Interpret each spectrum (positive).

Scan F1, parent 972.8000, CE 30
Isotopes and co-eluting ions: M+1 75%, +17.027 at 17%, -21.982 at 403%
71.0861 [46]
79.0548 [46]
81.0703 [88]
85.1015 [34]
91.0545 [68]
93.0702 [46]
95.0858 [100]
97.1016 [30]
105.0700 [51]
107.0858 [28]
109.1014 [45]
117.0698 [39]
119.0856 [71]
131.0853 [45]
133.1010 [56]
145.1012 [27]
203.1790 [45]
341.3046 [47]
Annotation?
Assigned ions: 95.0858 C7H11+, 81.0703 C6H9+. Ion formula probably C63H106NO6+. It comes off at 20.0 min.

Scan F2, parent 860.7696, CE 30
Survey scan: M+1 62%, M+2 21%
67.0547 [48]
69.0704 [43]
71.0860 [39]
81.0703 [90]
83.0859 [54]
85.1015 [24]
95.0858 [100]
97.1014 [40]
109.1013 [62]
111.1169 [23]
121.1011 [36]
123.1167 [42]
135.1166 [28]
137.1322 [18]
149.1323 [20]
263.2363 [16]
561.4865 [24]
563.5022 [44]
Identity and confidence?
Assigned ions: 109.1013 C8H13+, 95.0858 C7H11+, 83.0859 C6H11+, 81.0703 C6H9+. Ion C54H102NO6+, likely [M+NH4]+ of C54H98O6; structure open. It comes off at 20.1 min.

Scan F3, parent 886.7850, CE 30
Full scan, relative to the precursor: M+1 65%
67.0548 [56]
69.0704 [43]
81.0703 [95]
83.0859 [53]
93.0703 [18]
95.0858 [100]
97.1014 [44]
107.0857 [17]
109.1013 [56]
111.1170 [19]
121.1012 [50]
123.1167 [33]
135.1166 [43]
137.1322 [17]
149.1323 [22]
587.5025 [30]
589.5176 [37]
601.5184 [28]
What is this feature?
Peaks explained: 95.0858 C7H11+, 81.0703 C6H9+. Lipid: TG 53:4 (C56H100O6, [M+NH4]+). Only the total of carbons and double bonds is known. It comes off at 20.0 min.

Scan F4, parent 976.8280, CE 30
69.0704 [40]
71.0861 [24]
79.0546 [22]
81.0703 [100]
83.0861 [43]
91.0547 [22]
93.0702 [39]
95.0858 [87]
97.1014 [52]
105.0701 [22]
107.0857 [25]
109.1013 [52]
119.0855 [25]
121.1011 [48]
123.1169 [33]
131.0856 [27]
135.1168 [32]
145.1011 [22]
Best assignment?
Main product ions: 97.1014 C7H13+, 95.0858 C7H11+, 81.0703 C6H9+. Ion C63H110NO6+, likely [M+NH4]+ of C63H106O6; structure open. Likely class: Glycerolipids. It comes off at 20.2 min.

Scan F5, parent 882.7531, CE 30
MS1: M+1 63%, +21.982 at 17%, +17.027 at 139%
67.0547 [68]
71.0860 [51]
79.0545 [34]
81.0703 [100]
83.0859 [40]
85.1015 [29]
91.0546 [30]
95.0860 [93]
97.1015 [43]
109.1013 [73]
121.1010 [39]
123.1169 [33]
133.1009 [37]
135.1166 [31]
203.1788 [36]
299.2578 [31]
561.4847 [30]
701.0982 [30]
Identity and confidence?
Peaks explained: 109.1013 C8H13+, 95.0860 C7H11+, 81.0703 C6H9+. Ion formula C56H100NO6+; adduct and structure open. It comes off at 19.3 min.

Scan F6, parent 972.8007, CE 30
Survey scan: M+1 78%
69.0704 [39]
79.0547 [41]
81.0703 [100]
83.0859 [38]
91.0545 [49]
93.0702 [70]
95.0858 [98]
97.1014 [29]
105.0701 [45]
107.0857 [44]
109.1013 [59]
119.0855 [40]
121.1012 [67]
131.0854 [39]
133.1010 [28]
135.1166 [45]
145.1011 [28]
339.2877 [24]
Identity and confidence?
Peaks explained: 121.1012 C9H13+, 109.1013 C8H13+, 95.0858 C7H11+, 93.0702 C7H9+, 91.0545 C7H7+, 81.0703 C6H9+. Ion formula probably C63H106NO6+. It comes off at 19.7 min.

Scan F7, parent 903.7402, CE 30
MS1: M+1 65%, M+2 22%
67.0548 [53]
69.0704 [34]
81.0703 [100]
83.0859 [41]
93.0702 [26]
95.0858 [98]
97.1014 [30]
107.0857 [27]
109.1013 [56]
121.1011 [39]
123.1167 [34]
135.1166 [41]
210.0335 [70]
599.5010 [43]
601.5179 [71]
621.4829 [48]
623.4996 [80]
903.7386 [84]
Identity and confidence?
Main product ions: 599.5010 C37H68NaO4+, 135.1166 C10H15+, 109.1013 C8H13+, 95.0858 C7H11+, 81.0703 C6H9+, 67.0548 C5H7+. Ion formula probably C57H100NaO6+. It comes off at 20.0 min.

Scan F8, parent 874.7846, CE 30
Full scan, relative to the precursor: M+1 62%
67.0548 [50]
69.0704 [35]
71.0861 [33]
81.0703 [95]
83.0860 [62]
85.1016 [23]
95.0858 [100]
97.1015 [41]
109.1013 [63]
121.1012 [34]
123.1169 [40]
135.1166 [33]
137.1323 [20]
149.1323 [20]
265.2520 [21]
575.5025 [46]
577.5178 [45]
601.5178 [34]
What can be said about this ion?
Fragment formulas: 575.5025 C37H67O4+, 109.1013 C8H13+, 95.0858 C7H11+, 83.0860 C6H11+, 81.0703 C6H9+, 67.0548 C5H7+. Level 3: TG 52:3 | C55H100O6 | [M+NH4]+. It comes off at 20.3 min.

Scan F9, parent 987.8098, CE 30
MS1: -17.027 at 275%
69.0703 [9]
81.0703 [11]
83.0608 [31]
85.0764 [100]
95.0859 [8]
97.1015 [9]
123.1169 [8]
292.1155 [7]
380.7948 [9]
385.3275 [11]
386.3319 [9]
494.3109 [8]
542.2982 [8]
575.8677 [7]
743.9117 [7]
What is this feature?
Ion formula C63H107N2O6+; adduct and structure open. Another ion of the same compound would help confirm this. It comes off at 19.5 min.

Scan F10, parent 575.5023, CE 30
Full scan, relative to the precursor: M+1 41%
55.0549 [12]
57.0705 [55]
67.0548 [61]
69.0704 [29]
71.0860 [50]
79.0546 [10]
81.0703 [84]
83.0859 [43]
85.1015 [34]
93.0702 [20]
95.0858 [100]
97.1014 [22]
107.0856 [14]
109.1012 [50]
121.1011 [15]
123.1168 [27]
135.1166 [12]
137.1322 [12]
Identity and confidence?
Fragments: 95.0858 C7H11+, 81.0703 C6H9+, 67.0548 C5H7+, 57.0705 C4H9+. Ion formula C37H67O4+; adduct and structure open. Likely class: Glycerolipids. It comes off at 19.9 min.

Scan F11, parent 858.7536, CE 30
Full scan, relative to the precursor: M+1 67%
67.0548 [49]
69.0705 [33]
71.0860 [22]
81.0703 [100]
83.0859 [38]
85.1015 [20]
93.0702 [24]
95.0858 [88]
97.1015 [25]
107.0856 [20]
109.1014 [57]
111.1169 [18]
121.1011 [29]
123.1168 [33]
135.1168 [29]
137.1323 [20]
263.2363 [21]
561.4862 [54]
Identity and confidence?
Peaks explained: 109.1014 C8H13+, 95.0858 C7H11+, 81.0703 C6H9+. Level 3: TG 51:4 | C54H96O6 | [M+NH4]+. It comes off at 19.6 min.

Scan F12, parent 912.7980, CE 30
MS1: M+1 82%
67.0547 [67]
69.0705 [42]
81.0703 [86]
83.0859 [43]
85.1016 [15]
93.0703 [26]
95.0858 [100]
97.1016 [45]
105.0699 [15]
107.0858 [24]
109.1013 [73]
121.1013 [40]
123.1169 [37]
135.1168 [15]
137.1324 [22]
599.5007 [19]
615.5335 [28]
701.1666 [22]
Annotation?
Fragment formulas: 95.0858 C7H11+, 81.0703 C6H9+. Lipid: TG 55:5 (C58H102O6, [M+NH4]+). It comes off at 20.1 min.

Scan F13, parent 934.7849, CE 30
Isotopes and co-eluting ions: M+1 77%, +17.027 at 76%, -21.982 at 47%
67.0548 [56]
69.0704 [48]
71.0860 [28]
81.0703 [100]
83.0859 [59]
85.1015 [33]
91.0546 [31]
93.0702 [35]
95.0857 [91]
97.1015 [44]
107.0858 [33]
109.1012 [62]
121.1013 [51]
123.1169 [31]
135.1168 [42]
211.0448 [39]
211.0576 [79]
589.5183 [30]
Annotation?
Fragments: 109.1012 C8H13+, 95.0857 C7H11+, 83.0859 C6H11+, 81.0703 C6H9+. Ion C60H104NO6+, likely [M+NH4]+ of C60H100O6; structure open. It comes off at 19.7 min.

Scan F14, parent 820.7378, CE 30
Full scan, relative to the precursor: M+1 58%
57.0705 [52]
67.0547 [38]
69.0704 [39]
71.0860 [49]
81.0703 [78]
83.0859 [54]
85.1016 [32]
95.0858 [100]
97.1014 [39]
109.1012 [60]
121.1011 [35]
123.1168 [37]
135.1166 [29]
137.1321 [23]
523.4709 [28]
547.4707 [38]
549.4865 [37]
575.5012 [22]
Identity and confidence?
Assigned ions: 109.1012 C8H13+, 95.0858 C7H11+, 81.0703 C6H9+. [M+NH4]+ of TG 48:2, C51H94O6 (rule-based lipid annotation). It comes off at 19.8 min.

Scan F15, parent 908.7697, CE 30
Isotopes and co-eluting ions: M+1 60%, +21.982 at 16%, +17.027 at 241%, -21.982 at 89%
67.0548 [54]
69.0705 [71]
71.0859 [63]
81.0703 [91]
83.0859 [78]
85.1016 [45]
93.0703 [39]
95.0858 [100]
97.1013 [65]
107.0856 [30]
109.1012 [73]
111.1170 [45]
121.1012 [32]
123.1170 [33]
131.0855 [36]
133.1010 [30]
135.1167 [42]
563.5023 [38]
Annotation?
Main product ions: 95.0858 C7H11+, 83.0859 C6H11+, 81.0703 C6H9+. Ion C58H102NO6+, likely [M+NH4]+ of C58H98O6; structure open. It comes off at 19.8 min.

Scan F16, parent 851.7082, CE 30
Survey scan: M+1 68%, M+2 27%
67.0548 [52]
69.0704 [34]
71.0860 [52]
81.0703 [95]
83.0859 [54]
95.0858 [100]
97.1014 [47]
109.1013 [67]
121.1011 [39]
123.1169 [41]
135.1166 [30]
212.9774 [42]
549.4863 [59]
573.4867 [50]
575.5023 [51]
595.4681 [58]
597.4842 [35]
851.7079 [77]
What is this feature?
Assigned ions: 549.4863 C33H66NaO4+, 109.1013 C8H13+, 95.0858 C7H11+, 83.0859 C6H11+, 81.0703 C6H9+, 67.0548 C5H7+. Ion C53H96NaO6+, likely [M+Na]+ of C53H96O6; structure open. It comes off at 19.8 min.

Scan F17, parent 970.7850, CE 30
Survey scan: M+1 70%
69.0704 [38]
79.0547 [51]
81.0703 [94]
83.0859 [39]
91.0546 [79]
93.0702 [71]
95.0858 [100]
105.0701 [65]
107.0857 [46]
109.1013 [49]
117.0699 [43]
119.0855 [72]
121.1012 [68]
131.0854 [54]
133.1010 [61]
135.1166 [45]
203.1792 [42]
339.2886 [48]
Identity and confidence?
Ion formula probably C63H104NO6+. It comes off at 19.3 min.

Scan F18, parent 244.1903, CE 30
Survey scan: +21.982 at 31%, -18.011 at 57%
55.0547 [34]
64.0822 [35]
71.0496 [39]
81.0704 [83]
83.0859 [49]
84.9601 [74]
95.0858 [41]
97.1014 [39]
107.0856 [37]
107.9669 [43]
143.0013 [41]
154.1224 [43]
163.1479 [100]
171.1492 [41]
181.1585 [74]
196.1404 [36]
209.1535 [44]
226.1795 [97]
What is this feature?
Main product ions: 226.1795 C13H24NO2+, 163.1479 C12H19+, 81.0704 C6H9+. Ion formula C13H26NO3+; adduct and structure open. It comes off at 19.6 min.
Possible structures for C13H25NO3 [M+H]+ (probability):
  N-Undecanoylglycine, CCCCCCCCCCC(=O)NCC(=O)O 0.31
  other 0.69

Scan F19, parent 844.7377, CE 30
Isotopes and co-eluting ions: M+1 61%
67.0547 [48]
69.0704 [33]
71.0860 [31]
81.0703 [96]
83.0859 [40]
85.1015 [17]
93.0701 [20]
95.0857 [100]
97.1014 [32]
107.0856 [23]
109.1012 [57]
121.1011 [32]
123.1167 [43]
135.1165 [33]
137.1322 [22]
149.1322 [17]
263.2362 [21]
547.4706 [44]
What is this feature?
Peaks explained: 123.1167 C9H15+, 109.1012 C8H13+, 95.0857 C7H11+, 83.0859 C6H11+, 81.0703 C6H9+, 67.0547 C5H7+. triacylglycerol; TG 50:4; C53H94O6; [M+NH4]+. Only the total of carbons and double bonds is known. It comes off at 19.4 min.

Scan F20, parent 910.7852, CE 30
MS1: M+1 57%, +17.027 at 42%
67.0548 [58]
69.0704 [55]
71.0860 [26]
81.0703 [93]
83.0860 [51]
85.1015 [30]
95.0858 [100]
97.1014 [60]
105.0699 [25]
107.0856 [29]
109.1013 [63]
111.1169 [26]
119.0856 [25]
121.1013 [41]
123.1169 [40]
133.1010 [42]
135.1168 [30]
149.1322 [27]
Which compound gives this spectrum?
Main product ions: 109.1013 C8H13+, 97.1014 C7H13+, 95.0858 C7H11+, 81.0703 C6H9+, 69.0704 C5H9+, 67.0548 C5H7+. Ion formula probably C58H104NO6+. It comes off at 19.9 min.

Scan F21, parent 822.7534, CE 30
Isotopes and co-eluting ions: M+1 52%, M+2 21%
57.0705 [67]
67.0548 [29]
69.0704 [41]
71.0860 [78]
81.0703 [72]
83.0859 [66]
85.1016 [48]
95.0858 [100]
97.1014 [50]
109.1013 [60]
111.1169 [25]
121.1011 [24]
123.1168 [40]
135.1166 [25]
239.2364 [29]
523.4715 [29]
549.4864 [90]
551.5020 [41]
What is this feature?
Peaks explained: 95.0858 C7H11+, 81.0703 C6H9+, 71.0860 C5H11+. Lipid: TG 48:1 (C51H96O6, [M+NH4]+). It comes off at 20.3 min.

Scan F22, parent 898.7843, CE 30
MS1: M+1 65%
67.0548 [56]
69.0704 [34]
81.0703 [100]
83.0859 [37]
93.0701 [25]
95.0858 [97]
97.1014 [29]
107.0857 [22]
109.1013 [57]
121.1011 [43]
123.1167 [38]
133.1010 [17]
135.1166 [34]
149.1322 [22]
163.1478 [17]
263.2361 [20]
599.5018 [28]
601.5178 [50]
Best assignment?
Lipid: TG 54:5 (C57H100O6, [M+NH4]+). It comes off at 19.9 min.

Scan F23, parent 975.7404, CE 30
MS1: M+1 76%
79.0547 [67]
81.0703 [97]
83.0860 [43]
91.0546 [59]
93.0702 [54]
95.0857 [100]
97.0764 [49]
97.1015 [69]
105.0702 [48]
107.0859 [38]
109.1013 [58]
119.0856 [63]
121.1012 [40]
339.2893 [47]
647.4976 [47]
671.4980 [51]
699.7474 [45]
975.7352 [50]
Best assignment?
Ion formula probably C63H100NaO6+. It comes off at 19.4 min.

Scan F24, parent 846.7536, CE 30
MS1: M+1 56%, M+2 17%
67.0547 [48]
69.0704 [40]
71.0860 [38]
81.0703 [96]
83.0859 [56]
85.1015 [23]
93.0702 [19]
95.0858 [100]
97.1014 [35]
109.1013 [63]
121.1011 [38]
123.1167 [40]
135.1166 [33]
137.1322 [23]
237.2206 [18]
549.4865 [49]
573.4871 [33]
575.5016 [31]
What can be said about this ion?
Level 3: TG 50:3 | C53H96O6 | [M+NH4]+. It comes off at 19.9 min.

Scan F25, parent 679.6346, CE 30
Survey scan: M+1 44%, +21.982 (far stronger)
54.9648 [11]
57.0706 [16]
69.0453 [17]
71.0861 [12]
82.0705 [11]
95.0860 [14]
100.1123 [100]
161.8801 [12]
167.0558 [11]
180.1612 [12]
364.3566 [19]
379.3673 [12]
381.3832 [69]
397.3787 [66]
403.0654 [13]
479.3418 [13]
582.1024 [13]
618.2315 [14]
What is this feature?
Fragments: 397.3787 C24H49N2O2+, 381.3832 C24H49N2O+, 100.1123 C6H14N+. Ion formula C42H83N2O4+; adduct and structure open. It comes off at 19.6 min.

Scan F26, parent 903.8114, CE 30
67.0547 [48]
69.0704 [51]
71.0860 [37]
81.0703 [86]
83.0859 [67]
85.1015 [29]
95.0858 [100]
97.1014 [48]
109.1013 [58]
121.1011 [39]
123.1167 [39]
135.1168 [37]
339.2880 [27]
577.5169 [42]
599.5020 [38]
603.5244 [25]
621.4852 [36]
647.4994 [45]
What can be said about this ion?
Ion formula C56H107N2O6+; adduct and structure open. Another ion of the same compound would help confirm this. It comes off at 20.2 min.

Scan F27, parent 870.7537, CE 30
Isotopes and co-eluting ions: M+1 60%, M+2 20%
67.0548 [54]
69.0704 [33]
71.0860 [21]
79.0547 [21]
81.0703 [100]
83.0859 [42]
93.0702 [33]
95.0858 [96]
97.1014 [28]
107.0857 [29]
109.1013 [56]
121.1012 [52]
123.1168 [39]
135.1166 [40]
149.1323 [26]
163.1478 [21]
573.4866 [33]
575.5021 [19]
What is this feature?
Fragment formulas: 121.1012 C9H13+, 109.1013 C8H13+, 95.0858 C7H11+, 83.0859 C6H11+, 81.0703 C6H9+, 67.0548 C5H7+. triacylglycerol; TG 52:5; C55H96O6; [M+NH4]+. Sum composition; the individual chains are not resolved. It comes off at 19.4 min.

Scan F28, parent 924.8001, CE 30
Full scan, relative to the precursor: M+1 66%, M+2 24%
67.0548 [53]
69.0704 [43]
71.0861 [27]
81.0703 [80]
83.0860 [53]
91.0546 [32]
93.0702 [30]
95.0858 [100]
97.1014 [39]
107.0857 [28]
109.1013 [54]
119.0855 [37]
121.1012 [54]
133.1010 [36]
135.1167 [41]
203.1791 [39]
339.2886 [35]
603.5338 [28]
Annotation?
Ion formula probably C59H106NO6+. It comes off at 20.2 min.

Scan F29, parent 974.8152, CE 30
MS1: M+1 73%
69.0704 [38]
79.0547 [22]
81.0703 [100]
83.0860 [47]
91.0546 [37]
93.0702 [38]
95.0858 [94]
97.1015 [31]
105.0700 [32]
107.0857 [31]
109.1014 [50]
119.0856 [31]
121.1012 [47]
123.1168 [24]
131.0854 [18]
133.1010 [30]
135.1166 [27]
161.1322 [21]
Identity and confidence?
Peaks explained: 109.1014 C8H13+, 95.0858 C7H11+, 81.0703 C6H9+. Ion formula probably C63H108NO6+. It comes off at 20.0 min.

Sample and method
Acquired on: Thermo Q Exactive HF-X Orbitrap
Preparation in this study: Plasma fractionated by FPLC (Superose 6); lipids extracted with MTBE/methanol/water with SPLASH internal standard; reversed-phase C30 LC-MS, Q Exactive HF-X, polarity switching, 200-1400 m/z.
Run type: pooled QC
Method: reversed phase C30, polarity switching
Sample metadata: material: Blood (plasma); sample source: Plasma VLDL Fraction; sec fraction: QC Pool
Study: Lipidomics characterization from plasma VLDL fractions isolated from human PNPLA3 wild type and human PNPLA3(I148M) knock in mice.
